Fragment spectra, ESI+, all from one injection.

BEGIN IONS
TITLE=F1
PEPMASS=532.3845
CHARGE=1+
255.232 100 C16H31O2+
115.075 36 C6H11O2+
201.185 11 C12H25O2+
315.180 3
END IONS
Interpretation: C28H54NO8+; most likely C28H50O8 as [M+NH4]+. No structure assigned. Estimated probability 0.96. Retention 25.2 min.

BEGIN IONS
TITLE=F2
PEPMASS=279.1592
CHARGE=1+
149.023 100 C8H5O3+
201.047 36
109.101 13 C8H13+
234.294 9
212.257 8
128.984 7
93.069 7 C7H9+
111.879 7
END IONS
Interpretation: C16H23O4+; most likely C16H22O4 as [M+H]+. No structure assigned. Estimated probability 0.96. Retention 25.3 min.
Ranked candidates for C16H22O4 [M+H]+: Dibutyl phthalate, CCCCOC(=O)c1ccccc1C(=O)OCCCC: 0.35; Diisobutyl phthalate, CC(C)COC(=O)c1ccccc1C(=O)OCC(C)C: 0.05; Octyl hydrogen phthalate, CCCCCCCCOC(=O)c1ccccc1C(=O)O: 0.03; 2-Methyl butyl propyl phthalate, CCCOC(=O)c1ccccc1C(=O)OCC(C)CC: 0.03; not listed: 0.54

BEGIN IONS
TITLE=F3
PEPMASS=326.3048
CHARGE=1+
326.306 100 precursor
308.295 9 C20H38NO+ (loss of H2O)
298.310 7 C19H40NO+ (loss of CO)
224.979 4
242.285 4 C16H36N+ (loss of C4H4O2)
109.101 3 C8H13+
266.989 3
233.035 2
97.101 2 C7H13+
95.086 2 C7H11+
284.292 1
280.300 1 C19H38N+ (loss of CH2O2)
251.046 1
170.183 1
END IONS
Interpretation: Composition C20H40NO2+; not identified further. Estimated probability 0.99. Retention 25.6 min.

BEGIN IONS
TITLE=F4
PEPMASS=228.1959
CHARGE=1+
175.148 100 C13H19+ (loss of 2 H2O + NH3)
193.159 60 C13H21O+ (loss of H2O + NH3)
210.186 60 C13H24NO+ (loss of H2O)
228.196 55 precursor
95.085 47 C7H11+
109.101 46 C8H13+
211.170 29 C13H23O2+ (loss of NH3)
133.101 18 C10H13+ (loss of C3H13NO2)
97.101 18 C7H13+
151.148 14 C11H19+ (loss of C2H7NO2)
119.086 13 C9H11+
147.117 10 C11H15+ (loss of C2H11NO2)
137.096 10
111.080 8 C7H11O+
END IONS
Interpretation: Composition C13H26NO2+; not identified further. Class: Fatty Acyls. Estimated probability 1.00. Retention 25.7 min.

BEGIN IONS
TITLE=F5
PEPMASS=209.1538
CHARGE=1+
209.154 100 precursor
173.133 19 C13H17+ (loss of 2 H2O)
191.143 17 C13H19O+ (loss of H2O)
95.085 16 C7H11+
149.133 13 C11H17+ (loss of C2H4O2)
163.148 8 C12H19+ (loss of CH2O2)
107.086 8 C8H11+
109.101 5 C8H13+
147.117 4 C11H15+ (loss of C2H6O2)
131.086 4 C10H11+ (loss of C3H10O2)
93.070 3 C7H9+
192.147 3
133.101 3 C10H13+ (loss of C3H8O2)
121.101 2 C9H13+ (loss of C4H8O2)
END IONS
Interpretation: Composition C13H21O2+; not identified further. Estimated probability 1.00. Retention 25.8 min.

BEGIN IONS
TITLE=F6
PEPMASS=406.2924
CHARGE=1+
266.173 100 C13H25NNaO3+
406.293 71 precursor
248.162 52 C13H23NNaO2+
374.303 4
END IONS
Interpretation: Composition C22H41NNaO4+; not identified further. Estimated probability 0.99. Retention 26.1 min.

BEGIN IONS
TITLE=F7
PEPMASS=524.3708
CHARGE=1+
184.073 100 C5H15NO4P+
104.107 42 C5H14NO+
524.371 16 precursor
506.359 8 C26H53NO6P+ (loss of H2O)
END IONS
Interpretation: Level 3: LPC 18:0 | C26H54NO7P | [M+H]+. Retention 26.1 min.

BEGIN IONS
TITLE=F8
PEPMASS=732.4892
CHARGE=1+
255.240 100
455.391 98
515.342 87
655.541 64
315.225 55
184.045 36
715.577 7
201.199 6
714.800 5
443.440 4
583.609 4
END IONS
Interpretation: Unassigned. Retention 26.4 min.

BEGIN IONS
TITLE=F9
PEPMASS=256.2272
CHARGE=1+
238.217 100 C15H28NO+ (loss of H2O)
95.085 64 C7H11+
203.180 50 C15H23+ (loss of 2 H2O + NH3)
97.101 46 C7H13+
256.227 40 precursor
109.101 39 C8H13+
121.101 37 C9H13+
221.190 30 C15H25O+ (loss of H2O + NH3)
123.117 29 C9H15+
111.117 27 C8H15+
139.112 22 C9H15O+
147.117 19
137.133 19 C10H17+
133.101 18 C10H13+
END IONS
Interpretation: Composition C15H30NO2+; not identified further. Estimated probability 0.99. Retention 27.1 min.

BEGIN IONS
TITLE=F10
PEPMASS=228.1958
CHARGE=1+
175.148 100 C13H19+ (loss of 2 H2O + NH3)
210.185 69 C13H24NO+ (loss of H2O)
228.196 61 precursor
193.159 59 C13H21O+ (loss of H2O + NH3)
95.085 50 C7H11+
109.101 47 C8H13+
211.170 27 C13H23O2+ (loss of NH3)
133.101 17 C10H13+ (loss of C3H13NO2)
97.101 17 C7H13+
151.148 14 C11H19+ (loss of C2H7NO2)
119.086 12 C9H11+
147.117 11 C11H15+ (loss of C2H11NO2)
137.096 9
123.117 8 C9H15+
END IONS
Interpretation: Composition C13H26NO2+; not identified further. Class: Fatty Acyls. Estimated probability 1.00. Retention 27.1 min.

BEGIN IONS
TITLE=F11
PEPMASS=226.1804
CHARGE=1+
226.180 100 precursor
173.133 33 C13H17+ (loss of 2 H2O + NH3)
209.154 27 C13H21O2+ (loss of NH3)
208.170 22 C13H22NO+ (loss of H2O)
163.148 17 C12H19+ (loss of CH5NO2)
191.143 14 C13H19O+ (loss of H2O + NH3)
180.175 11 C12H22N+ (loss of CH2O2)
107.085 8 C8H11+
95.085 8 C7H11+
198.185 6 C12H24NO+ (loss of CO)
181.159 5 C12H21O+ (loss of CH3NO)
149.133 5 C11H17+ (loss of C2H7NO2)
131.086 4 C10H11+ (loss of C3H13NO2)
121.101 3 C9H13+
END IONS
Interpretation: Composition C13H24NO2+; not identified further. Estimated probability 1.00. Retention 27.2 min.

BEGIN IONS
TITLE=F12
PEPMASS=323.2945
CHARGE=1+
109.101 100 C8H13+
113.060 95 C6H9O2+
123.117 87 C9H15+
137.133 78 C10H17+
151.148 62 C11H19+
95.085 56 C7H11+
323.291 47 precursor
305.283 40 C21H37O+ (loss of H2O)
123.081 38 C8H11O+
277.289 30 C20H37+ (loss of CH2O2)
165.164 28 C12H21+
155.107 27 C9H15O2+
111.117 26 C8H15+
127.075 26 C7H11O2+
END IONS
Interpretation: C21H39O2+; most likely C21H38O2 as [M+H]+. No structure assigned. Estimated probability 0.81. Retention 27.8 min.
Ranked candidates for C21H38O2 [M+H]+: 3-Hexadecyl-5-methylfuran-2(5H)-one, CCCCCCCCCCCCCCCCC1=CC(C)OC1=O: 0.16; not listed: 0.84

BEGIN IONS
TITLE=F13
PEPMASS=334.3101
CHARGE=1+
334.310 100 precursor
317.284 76 C22H37O+ (loss of NH3)
299.273 12 C22H35+ (loss of H2O + NH3)
109.101 12 C8H13+
95.085 12 C7H11+
123.117 11 C9H15+
137.132 7 C10H17+
135.117 5 C10H15+
149.132 4 C11H17+
121.101 4 C9H13+
198.185 4 C12H24NO+
289.289 3 C21H37+ (loss of CH3NO)
151.148 3 C11H19+
163.148 3
END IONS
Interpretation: Composition C22H40NO+; not identified further. Estimated probability 1.00. Retention 27.9 min.

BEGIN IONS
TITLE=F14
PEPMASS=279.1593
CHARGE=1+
149.023 100 C8H5O3+
123.115 11
273.915 9
212.078 9
220.073 8
230.283 8
186.097 8
92.866 8
97.018 8
126.031 8
END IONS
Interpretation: C16H23O4+; most likely C16H22O4 as [M+H]+. No structure assigned. Estimated probability 0.91. Retention 28.8 min.
Ranked candidates for C16H22O4 [M+H]+: Dibutyl phthalate, CCCCOC(=O)c1ccccc1C(=O)OCCCC: 0.35; Diisobutyl phthalate, CC(C)COC(=O)c1ccccc1C(=O)OCC(C)C: 0.04; Octyl hydrogen phthalate, CCCCCCCCOC(=O)c1ccccc1C(=O)O: 0.03; not listed: 0.58

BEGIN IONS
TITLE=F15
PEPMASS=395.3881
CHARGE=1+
109.101 100 C8H13+
123.117 70 C9H15+
151.148 62 C11H19+
111.117 59 C8H15+
97.101 55 C7H13+
137.133 48 C10H17+
95.085 40 C7H11+
191.179 24 C14H23+
125.132 23 C9H17+
149.133 22 C11H17+
165.164 21 C12H21+
127.112 16 C8H15O+
193.195 12 C14H25+
179.180 10 C13H23+
END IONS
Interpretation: C26H51O2+; most likely C26H50O2 as [M+H]+. No structure assigned. Estimated probability 0.81. Retention 29.1 min.

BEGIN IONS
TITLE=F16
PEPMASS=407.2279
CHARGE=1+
136.973 100 C3H5O2S2+
111.117 38 C8H15+
164.967 11 C4H5O3S2+
182.978 8 C4H7O4S2+
108.977 7 C2H5OS2+
109.101 5 C8H13+
348.256 5
95.085 5 C7H11+
123.117 4 C9H15+
149.132 4
274.163 3
224.917 3
320.194 3
END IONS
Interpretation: C20H39O4S2+; most likely C20H38O4S2 as [M+H]+. No structure assigned. Estimated probability 0.94. Retention 29.5 min.
Ranked candidates for C20H38O4S2 [M+H]+: CCCCC(CC)COC(=O)CSSCC(=O)OCC(CC)CCCC: 0.26; CC(C)CCCCCOC(=O)CSSCC(=O)OCCCCCC(C)C: 0.12; octyl 2-[(2-octoxy-2-oxoethyl)disulfanyl]acetate, CCCCCCCCOC(=O)CSSCC(=O)OCCCCCCCC: 0.06; not listed: 0.56

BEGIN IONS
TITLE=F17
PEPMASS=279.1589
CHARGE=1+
149.023 100 C8H5O3+
201.048 10
93.998 8
273.767 8
259.885 8
190.084 7
273.086 7
93.947 7
180.186 6
93.942 6
END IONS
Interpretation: C16H23O4+; most likely C16H22O4 as [M+H]+. No structure assigned. Estimated probability 0.91. Retention 29.9 min.
Ranked candidates for C16H22O4 [M+H]+: Diisobutyl phthalate, CC(C)COC(=O)c1ccccc1C(=O)OCC(C)C: 0.21; Octyl hydrogen phthalate, CCCCCCCCOC(=O)c1ccccc1C(=O)O: 0.06; Dibutyl phthalate, CCCCOC(=O)c1ccccc1C(=O)OCCCC: 0.05; not listed: 0.68

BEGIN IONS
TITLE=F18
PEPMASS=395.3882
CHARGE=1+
109.101 100 C8H13+
111.117 75 C8H15+
123.117 74 C9H15+
151.148 65 C11H19+
97.101 60 C7H13+
137.132 55 C10H17+
395.384 44 precursor
95.085 38 C7H11+
125.132 34 C9H17+
165.164 30 C12H21+
191.180 28 C14H23+
149.132 22 C11H17+
127.112 21 C8H15O+
233.226 15
END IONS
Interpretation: C26H51O2+; most likely C26H50O2 as [M+H]+. No structure assigned. Estimated probability 0.80. Retention 30.2 min.

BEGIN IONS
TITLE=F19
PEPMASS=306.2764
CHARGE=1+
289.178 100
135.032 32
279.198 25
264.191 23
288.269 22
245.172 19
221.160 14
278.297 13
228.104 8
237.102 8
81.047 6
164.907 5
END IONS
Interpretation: No confident match or formula. Retention 30.4 min.

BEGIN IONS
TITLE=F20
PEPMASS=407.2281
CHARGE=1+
136.973 100 C3H5O2S2+
111.117 82 C8H15+
182.978 24 C4H7O4S2+
164.968 13 C4H5O3S2+
108.978 7 C2H5OS2+
95.085 6 C7H11+
147.013 5
404.412 4
161.820 4
151.147 4
147.809 4
209.154 4
100.102 3
321.786 3
END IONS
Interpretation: C20H39O4S2+; most likely C20H38O4S2 as [M+H]+. No structure assigned. Estimated probability 0.95. Retention 30.5 min.
Ranked candidates for C20H38O4S2 [M+H]+: CCCCC(CC)COC(=O)CSSCC(=O)OCC(CC)CCCC: 0.26; CC(C)CCCCCOC(=O)CSSCC(=O)OCCCCCC(C)C: 0.12; octyl 2-[(2-octoxy-2-oxoethyl)disulfanyl]acetate, CCCCCCCCOC(=O)CSSCC(=O)OCCCCCCCC: 0.06; not listed: 0.56

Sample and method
Organism: Homo sapiens
MS platform: LTQ Orbitrap Velos
Study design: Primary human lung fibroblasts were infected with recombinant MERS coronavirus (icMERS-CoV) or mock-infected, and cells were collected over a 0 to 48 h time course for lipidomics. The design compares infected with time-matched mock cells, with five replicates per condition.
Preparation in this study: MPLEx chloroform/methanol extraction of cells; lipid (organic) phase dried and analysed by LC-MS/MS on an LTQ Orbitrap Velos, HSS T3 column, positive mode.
Run details: material: primary lung fibroblasts; time: 12 h; method: lipidomics LC-MS/MS, positive mode, HSS T3, LTQ Orbitrap Velos; treatment: icMERS-CoV infection
Data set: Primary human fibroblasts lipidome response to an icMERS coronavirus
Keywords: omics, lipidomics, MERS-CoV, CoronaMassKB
